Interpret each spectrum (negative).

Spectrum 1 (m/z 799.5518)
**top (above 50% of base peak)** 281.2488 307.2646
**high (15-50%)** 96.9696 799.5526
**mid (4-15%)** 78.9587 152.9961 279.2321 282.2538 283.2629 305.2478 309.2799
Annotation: [M-H]- of PG 18:1_20:2, C44H81O10P (rule-based lipid annotation).
Fragment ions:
  78.9587 = O3P-
  96.9696 = H2O4P-
  152.9961 = C3H6O5P-
  279.2321 = C18H31O2-
  281.2488 = C18H33O2-
  305.2478 = C20H33O2-
  307.2646 = C20H35O2-
  309.2799 = C20H37O2-
  799.5526 = C44H80O10P- precursor

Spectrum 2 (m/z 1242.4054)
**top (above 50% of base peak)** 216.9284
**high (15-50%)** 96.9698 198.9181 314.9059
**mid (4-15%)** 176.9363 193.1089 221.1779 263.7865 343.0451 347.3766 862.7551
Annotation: No confident match or formula.

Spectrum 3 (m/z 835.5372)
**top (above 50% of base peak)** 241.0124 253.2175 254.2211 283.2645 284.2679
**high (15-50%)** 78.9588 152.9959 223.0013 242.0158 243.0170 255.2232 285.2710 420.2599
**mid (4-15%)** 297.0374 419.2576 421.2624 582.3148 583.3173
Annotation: Level 3: PI 16:1_18:0 | C43H81O13P | [M-H]-.
Fragment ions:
  78.9588 = O3P-
  152.9959 = C3H6O5P-
  223.0013 = C6H8O7P-
  241.0124 = C6H10O8P-
  253.2175 = C16H29O2-
  283.2645 = C18H35O2-
  297.0374 = C9H14O9P-
  419.2576 = C21H40O6P-

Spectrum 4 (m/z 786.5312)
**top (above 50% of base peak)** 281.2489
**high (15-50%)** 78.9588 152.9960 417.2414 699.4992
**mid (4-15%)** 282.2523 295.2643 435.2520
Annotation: phosphatidylserine; PS 18:1_18:1; C42H78NO10P; [M-H]-. Double-bond positions are not determined.
Fragment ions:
  78.9588 = O3P-
  152.9960 = C3H6O5P-
  281.2489 = C18H33O2-
  295.2643 = C19H35O2-
  417.2414 = C21H38O6P-
  435.2520 = C21H40O7P-
  699.4992 = C39H72O8P- (loss of C3H5NO2)

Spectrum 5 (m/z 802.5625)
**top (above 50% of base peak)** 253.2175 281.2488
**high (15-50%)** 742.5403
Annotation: Lipid: PC 16:1_18:1 (C42H80NO8P, [M+HCOO]-).
Fragment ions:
  253.2175 = C16H29O2-
  281.2488 = C18H33O2-
  742.5403 = C41H77NO8P- (loss of C2H4O2)

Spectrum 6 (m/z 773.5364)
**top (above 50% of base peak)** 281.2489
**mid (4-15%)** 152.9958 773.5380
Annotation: Head-group and chain ions give phosphatidylglycerol (or its isomer BMP): PG 18:1_18:1, C42H79O10P, [M-H]-.
Fragment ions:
  152.9958 = C3H6O5P-
  281.2489 = C18H33O2-
  773.5380 = C42H78O10P- precursor

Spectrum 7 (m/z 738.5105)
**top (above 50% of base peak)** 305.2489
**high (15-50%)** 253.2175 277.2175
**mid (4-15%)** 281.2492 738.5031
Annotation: [M-H]- of PE 16:1_20:3, C41H74NO8P (rule-based lipid annotation).
Fragment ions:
  253.2175 = C16H29O2-
  277.2175 = C18H29O2-
  281.2492 = C18H33O2-
  305.2489 = C20H33O2-
  738.5031 = C41H73NO8P- precursor

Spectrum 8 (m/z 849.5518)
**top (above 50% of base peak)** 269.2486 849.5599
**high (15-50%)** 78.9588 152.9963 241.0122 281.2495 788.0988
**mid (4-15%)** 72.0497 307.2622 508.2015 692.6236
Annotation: phosphatidylinositol; PI 17:0_18:1; C44H83O13P; [M-H]-.
Fragment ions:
  78.9588 = O3P-
  152.9963 = C3H6O5P-
  241.0122 = C6H10O8P-
  269.2486 = C17H33O2-
  281.2495 = C18H33O2-
  849.5599 = C44H82O13P- precursor

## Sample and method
Sample origin: Homo sapiens
Instrument: Thermo Q Exactive Orbitrap
Preparation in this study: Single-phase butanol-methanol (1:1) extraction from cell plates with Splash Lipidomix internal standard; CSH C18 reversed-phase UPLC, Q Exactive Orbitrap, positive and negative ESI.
Extract: butanol-methanol (1:1)
Method: negative polarity, reversed-phase C18
Material: LNCaP AI cells
Strain: LNCaP AI
Run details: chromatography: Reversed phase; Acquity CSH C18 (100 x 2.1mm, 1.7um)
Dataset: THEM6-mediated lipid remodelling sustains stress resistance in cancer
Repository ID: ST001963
